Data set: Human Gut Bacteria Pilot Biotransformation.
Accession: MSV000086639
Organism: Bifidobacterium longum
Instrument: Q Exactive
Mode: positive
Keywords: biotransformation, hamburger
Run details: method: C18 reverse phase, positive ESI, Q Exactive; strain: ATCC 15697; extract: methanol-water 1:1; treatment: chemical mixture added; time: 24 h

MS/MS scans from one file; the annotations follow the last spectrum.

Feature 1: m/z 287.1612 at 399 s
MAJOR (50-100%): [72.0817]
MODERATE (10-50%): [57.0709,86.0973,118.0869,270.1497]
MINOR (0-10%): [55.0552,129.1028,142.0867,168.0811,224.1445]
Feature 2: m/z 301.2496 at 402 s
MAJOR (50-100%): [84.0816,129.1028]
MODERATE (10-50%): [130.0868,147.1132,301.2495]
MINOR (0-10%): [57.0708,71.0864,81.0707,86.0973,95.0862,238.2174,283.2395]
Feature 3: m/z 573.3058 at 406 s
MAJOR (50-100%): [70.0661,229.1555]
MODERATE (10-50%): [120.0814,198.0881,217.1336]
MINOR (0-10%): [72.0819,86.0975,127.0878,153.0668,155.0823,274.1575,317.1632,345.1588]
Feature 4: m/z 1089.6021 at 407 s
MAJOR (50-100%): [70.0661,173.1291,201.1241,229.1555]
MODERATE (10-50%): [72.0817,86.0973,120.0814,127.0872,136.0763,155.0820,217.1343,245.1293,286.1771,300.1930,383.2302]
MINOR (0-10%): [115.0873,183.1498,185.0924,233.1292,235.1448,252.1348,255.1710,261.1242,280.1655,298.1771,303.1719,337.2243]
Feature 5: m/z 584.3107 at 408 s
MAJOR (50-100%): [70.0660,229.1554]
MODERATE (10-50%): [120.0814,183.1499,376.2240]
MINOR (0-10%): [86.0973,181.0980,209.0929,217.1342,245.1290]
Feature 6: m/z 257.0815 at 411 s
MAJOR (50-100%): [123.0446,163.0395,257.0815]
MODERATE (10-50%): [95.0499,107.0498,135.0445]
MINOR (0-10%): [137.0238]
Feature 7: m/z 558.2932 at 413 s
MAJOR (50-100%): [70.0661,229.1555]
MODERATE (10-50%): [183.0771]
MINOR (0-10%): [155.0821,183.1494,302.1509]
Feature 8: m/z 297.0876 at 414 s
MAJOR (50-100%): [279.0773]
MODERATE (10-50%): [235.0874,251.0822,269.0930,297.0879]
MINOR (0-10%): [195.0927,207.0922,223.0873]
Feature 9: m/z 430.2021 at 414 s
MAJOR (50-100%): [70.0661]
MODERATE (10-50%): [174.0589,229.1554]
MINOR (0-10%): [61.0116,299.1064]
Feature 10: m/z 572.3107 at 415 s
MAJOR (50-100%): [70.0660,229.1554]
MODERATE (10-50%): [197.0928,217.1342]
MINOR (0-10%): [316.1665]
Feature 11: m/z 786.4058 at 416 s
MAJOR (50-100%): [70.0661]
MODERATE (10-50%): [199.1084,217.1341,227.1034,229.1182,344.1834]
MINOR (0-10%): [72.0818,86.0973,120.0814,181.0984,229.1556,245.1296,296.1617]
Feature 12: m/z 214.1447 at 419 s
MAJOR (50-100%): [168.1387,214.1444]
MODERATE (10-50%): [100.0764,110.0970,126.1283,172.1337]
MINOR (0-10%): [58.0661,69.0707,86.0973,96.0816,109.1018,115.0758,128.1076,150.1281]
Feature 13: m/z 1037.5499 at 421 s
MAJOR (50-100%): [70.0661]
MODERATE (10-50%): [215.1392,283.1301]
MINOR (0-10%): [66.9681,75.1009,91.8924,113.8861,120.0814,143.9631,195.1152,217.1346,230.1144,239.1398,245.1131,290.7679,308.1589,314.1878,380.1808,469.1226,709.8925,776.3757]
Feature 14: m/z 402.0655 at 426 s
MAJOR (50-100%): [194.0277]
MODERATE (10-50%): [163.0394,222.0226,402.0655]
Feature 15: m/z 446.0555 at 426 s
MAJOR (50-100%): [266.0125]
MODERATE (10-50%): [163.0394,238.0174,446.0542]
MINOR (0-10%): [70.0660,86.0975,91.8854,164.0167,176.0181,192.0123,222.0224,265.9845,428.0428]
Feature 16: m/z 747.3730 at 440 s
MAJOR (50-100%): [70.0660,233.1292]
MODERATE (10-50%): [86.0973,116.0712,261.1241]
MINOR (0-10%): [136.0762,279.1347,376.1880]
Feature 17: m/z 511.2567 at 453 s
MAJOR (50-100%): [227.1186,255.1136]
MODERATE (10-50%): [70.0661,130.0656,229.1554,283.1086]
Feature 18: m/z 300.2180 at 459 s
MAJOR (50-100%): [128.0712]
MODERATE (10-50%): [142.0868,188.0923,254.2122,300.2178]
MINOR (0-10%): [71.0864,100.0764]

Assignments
1 (287.1612): Likely formula C13H22N2O5 ([M+H]+, ion C13H23N2O5+). Likely class: Carboxylic acids and derivatives.
Fragment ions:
m/z 55.0552 C4H7+
m/z 57.0709 C4H9+
m/z 72.0817 C4H10N+
m/z 86.0973 C5H12N+
m/z 118.0869 C5H12NO2+
m/z 129.1028 C6H13N2O+
m/z 142.0867 C7H12NO2+
2 (301.2496): [M+H]+ of Lys-C10:0 (C16H32N2O3); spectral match. CCCCCCCCCC(=O)NC(CCCCN)C(=O)O Ambiguous: C10:0 N-Acyl Lysine (CCCCCCCCCC(=O)NCCCCC(N)C(=O)O) fits too.
Fragment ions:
m/z 57.0708 C4H9+
m/z 71.0864 C5H11+
m/z 81.0707 C6H9+
m/z 84.0816 C5H10N+
m/z 95.0862 C7H11+
m/z 129.1028 C6H13N2O+
m/z 130.0868 C6H12NO2+
m/z 147.1132 C6H15N2O2+
m/z 238.2174 C15H28NO+ (CH5NO2 lost)
m/z 283.2395 C16H31N2O2+ (H2O lost)
m/z 301.2495 C16H33N2O3+ (precursor)
3 (573.3058): Likely formula C28H40N6O7 ([M+H]+, ion C28H41N6O7+).
Fragment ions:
m/z 70.0661 C4H8N+
m/z 86.0975 C5H12N+
m/z 120.0814 C8H10N+
m/z 127.0878 C6H11N2O+
m/z 155.0823 C7H11N2O2+
m/z 198.0881 C8H12N3O3+
m/z 217.1336 C13H17N2O+
m/z 229.1555 C11H21N2O3+
4 (1089.6021): Ion formula C55H81N10O13+; adduct and structure open.
Fragment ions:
m/z 70.0661 C4H8N+
m/z 72.0817 C4H10N+
m/z 86.0973 C5H12N+
m/z 120.0814 C8H10N+
m/z 127.0872 C6H11N2O+
m/z 136.0763 C8H10NO+
m/z 155.0820 C7H11N2O2+
m/z 173.1291 C8H17N2O2+
m/z 183.1498 C10H19N2O+
m/z 201.1241 C9H17N2O3+
m/z 217.1343 C13H17N2O+
m/z 229.1555 C11H21N2O3+
m/z 233.1292 C13H17N2O2+
m/z 235.1448 C13H19N2O2+
m/z 245.1293 C14H17N2O2+
m/z 255.1710 C13H23N2O3+
m/z 261.1242 C14H17N2O3+
m/z 286.1771 C13H24N3O4+
m/z 300.1930 C14H26N3O4+
5 (584.3107): Likely formula C30H41N5O7 ([M+H]+, ion C30H42N5O7+). Likely class: Polypeptides.
Candidates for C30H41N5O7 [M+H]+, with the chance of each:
CCC(C)C(NC(=O)C1CCCN1C(=O)C(Cc1ccccc1)NC(=O)C1CCCN1C(=O)C1CCC(=O)N1)C(=O)O (in silico) (11%)
CC(C)CC(NC(=O)C1CCCN1C(=O)C(Cc1ccccc1)NC(=O)C1CCCN1C(=O)C1CCC(=O)N1)C(=O)O (in silico) (3%)
not listed (86%)
Fragment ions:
m/z 70.0660 C4H8N+
m/z 86.0973 C5H12N+
m/z 120.0814 C8H10N+
m/z 181.0980 C9H13N2O2+
m/z 183.1499 C10H19N2O+
m/z 217.1342 C13H17N2O+
m/z 229.1554 C11H21N2O3+
m/z 245.1290 C14H17N2O2+
m/z 376.2240 C20H30N3O4+
6 (257.0815): Neutral formula C15H12O4 ([M+H]+); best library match Dihydrodaidzein, SMILES O=C1c2ccc(O)cc2OCC1c1ccc(O)cc1. (Isoflavonoids).
Fragment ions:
m/z 95.0499 C6H7O+
m/z 107.0498 C7H7O+
m/z 123.0446 C7H7O2+
m/z 135.0445 C8H7O2+
m/z 137.0238 C7H5O3+
m/z 163.0395 C9H7O3+ (C6H6O lost)
m/z 257.0815 C15H13O4+ (precursor)
7 (558.2932): Ion formula C28H40N5O7+; adduct and structure open.
Fragment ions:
m/z 70.0661 C4H8N+
m/z 155.0821 C7H11N2O2+
m/z 183.0771 C8H11N2O3+
m/z 229.1555 C11H21N2O3+
m/z 302.1509 C16H20N3O3+
8 (297.0876): Likely formula C16H12N2O4 ([M+H]+, ion C16H13N2O4+).
Fragment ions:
m/z 207.0922 C14H11N2+ (C2H2O4 lost)
m/z 223.0873 C14H11N2O+ (C2H2O3 lost)
m/z 235.0874 C15H11N2O+ (CH2O3 lost)
m/z 251.0822 C15H11N2O2+ (CH2O2 lost)
m/z 269.0930 C15H13N2O3+ (CO lost)
m/z 279.0773 C16H11N2O3+ (H2O lost)
m/z 297.0879 C16H13N2O4+ (precursor)
9 (430.2021): Likely formula C19H31N3O6S ([M+H]+, ion C19H32N3O6S+).
Fragment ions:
m/z 61.0116 C2H5S+
m/z 70.0661 C4H8N+
m/z 174.0589 C7H12NO2S+
m/z 229.1554 C11H21N2O3+
10 (572.3107): Likely formula C29H41N5O7 ([M+H]+, ion C29H42N5O7+).
Fragment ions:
m/z 70.0660 C4H8N+
m/z 197.0928 C9H13N2O3+
m/z 217.1342 C13H17N2O+
m/z 229.1554 C11H21N2O3+
m/z 316.1665 C17H22N3O3+
11 (786.4058): Ion formula C38H56N7O11+; adduct and structure open.
Fragment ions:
m/z 70.0661 C4H8N+
m/z 86.0973 C5H12N+
m/z 181.0984 C9H13N2O2+
m/z 199.1084 C9H15N2O3+
m/z 217.1341 C13H17N2O+
m/z 227.1034 C10H15N2O4+
m/z 229.1182 C8H15N5O3+•
m/z 229.1556 C11H21N2O3+
m/z 245.1296 C14H17N2O2+
m/z 296.1617 C14H22N3O4+
12 (214.1447): Likely formula C11H19NO3 ([M+H]+, ion C11H20NO3+). Likely class: Carboxylic acids and derivatives.
Candidates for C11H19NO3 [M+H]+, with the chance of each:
4-methyl-2-[[(Z)-4-oxopent-2-en-2-yl]amino]pentanoic acid, CC(=O)C=C(C)NC(CC(C)C)C(=O)O (30%)
CCC(C)C(NC(C)=CC(C)=O)C(=O)O (in silico) (3%)
not listed (67%)
Fragment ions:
m/z 58.0661 C3H8N+
m/z 69.0707 C5H9+
m/z 86.0973 C5H12N+
m/z 96.0816 C6H10N+
m/z 100.0764 C5H10NO+
m/z 109.1018 C8H13+
m/z 110.0970 C7H12N+
m/z 126.1283 C8H16N+ (C3H4O3 lost)
m/z 150.1281 C10H16N+ (CH2O2 + H2O lost)
m/z 168.1387 C10H18NO+ (CH2O2 lost)
m/z 172.1337 C9H18NO2+ (C2H2O lost)
m/z 214.1444 C11H20NO3+ (precursor)
13 (1037.5499): Unassigned.
14 (402.0655): Tentative composition C19H16NO7S+.
Fragment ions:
m/z 163.0394 C9H7O3+
m/z 194.0277 C9H8NO2S+
m/z 222.0226 C10H8NO3S+
m/z 402.0655 C19H16NO7S+ (precursor)
15 (446.0555): Unassigned.
16 (747.3730): Ion formula C39H51N6O9+; adduct and structure open. Likely class: Polypeptides.
Fragment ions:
m/z 70.0660 C4H8N+
m/z 86.0973 C5H12N+
m/z 116.0712 C5H10NO2+
m/z 136.0762 C8H10NO+
m/z 233.1292 C13H17N2O2+
m/z 261.1241 C14H17N2O3+
m/z 376.1880 C19H26N3O5+
17 (511.2567): Likely formula C27H34N4O6 ([M+H]+, ion C27H35N4O6+).
Fragment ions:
m/z 70.0661 C4H8N+
m/z 130.0656 C9H8N+
m/z 227.1186 C14H15N2O+
m/z 229.1554 C11H21N2O3+
m/z 255.1136 C15H15N2O2+
m/z 283.1086 C16H15N2O3+
18 (300.2180): Likely formula C16H29NO4 ([M+H]+, ion C16H30NO4+). Likely class: Carboxylic acids and derivatives.
Candidates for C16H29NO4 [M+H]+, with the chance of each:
4-(2-ethylhexoxy)-4-oxo-2-pyrrolidin-1-ylbutanoic acid, CCCCC(CC)COC(=O)CC(C(=O)O)N1CCCC1 (22%)
CCCCC(CC)COC(=O)CCN1CCCC1C(=O)O (in silico) (8%)
not listed (70%)
Fragment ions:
m/z 100.0764 C5H10NO+
m/z 128.0712 C6H10NO2+
m/z 142.0868 C7H12NO2+
m/z 188.0923 C8H14NO4+
m/z 254.2122 C15H28NO2+ (CH2O2 lost)
m/z 300.2178 C16H30NO4+ (precursor)
